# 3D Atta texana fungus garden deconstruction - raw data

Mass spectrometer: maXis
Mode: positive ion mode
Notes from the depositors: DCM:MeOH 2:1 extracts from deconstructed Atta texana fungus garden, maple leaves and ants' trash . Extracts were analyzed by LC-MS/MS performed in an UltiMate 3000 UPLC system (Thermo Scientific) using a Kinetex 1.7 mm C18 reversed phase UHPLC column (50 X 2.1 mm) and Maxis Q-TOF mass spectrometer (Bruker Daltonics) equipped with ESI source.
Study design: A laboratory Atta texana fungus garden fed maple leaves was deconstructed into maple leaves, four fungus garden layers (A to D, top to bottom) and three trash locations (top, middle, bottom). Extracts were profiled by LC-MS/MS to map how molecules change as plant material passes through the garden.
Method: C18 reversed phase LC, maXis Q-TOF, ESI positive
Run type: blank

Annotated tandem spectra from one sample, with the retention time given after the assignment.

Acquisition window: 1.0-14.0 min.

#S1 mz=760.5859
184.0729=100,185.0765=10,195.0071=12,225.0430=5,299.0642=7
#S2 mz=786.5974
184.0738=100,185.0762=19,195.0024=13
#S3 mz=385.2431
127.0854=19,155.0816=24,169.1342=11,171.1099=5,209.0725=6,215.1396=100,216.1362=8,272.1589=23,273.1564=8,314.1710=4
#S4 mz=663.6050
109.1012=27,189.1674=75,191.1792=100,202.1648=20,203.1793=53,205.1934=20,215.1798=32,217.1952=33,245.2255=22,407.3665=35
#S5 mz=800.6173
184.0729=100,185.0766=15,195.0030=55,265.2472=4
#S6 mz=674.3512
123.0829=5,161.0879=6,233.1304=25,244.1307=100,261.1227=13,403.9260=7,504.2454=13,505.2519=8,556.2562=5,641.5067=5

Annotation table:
S1 (760.5859): Lipid: PC 34:1 (C42H82NO8P, [M+H]+). Sum composition; the individual chains are not resolved. tR 453 s.
Annotated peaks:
184.0729 C5H15NO4P+
S2 (786.5974): phosphatidylcholine; PC 36:2; C44H84NO8P; [M+H]+. tR 411 s.
Annotated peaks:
184.0738 C5H15NO4P+
S3 (385.2431): Likely formula C18H32N4O5 ([M+H]+, ion C18H33N4O5+). Estimated probability 0.96. tR 161 s.
Candidates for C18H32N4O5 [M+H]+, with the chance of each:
CCC(C)C(N)C(=O)NCC(=O)N1CCCC1C(=O)NC(C(=O)O)C(C)C (in silico), p=11%
CC(C)CC(N)C(=O)NCC(=O)N1CCCC1C(=O)NC(C(=O)O)C(C)C (in silico), p=11%
other, p=78%
Annotated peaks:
314.1710 C14H24N3O5+ (loss of C4H9N)
273.1564 C11H21N4O4+
272.1589 C12H22N3O4+
215.1396 C10H19N2O3+
169.1342 C9H17N2O+
155.0816 C7H11N2O2+
S4 (663.6050): Ion formula C46H79O2+; adduct and structure open. tR 611 s.
Annotated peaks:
407.3665 C30H47+
245.2255 C18H29+
217.1952 C16H25+
215.1798 C16H23+
203.1793 C15H23+
191.1792 C14H23+
109.1012 C8H13+
S5 (800.6173): The ion is best explained as C45H87NO8P+. tR 484 s.
Annotated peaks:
184.0729 C5H15NO4P+
S6 (674.3512): Likely formula C32H47N7O9 ([M+H]+, ion C32H48N7O9+). tR 158 s.
Candidates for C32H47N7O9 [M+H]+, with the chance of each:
CC(N)C(=O)NC(C(=O)N1CCCC1C(=O)NC(Cc1ccc(O)cc1)C(=O)N1CCCC1C(=O)NC(CCC(N)=O)C(=O)O)C(C)C, p=51%
other, p=49%
Annotated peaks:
505.2519 C26H37N2O8+
504.2454 C24H34N5O7+
261.1227 C14H17N2O3+
244.1307 C11H14N7+
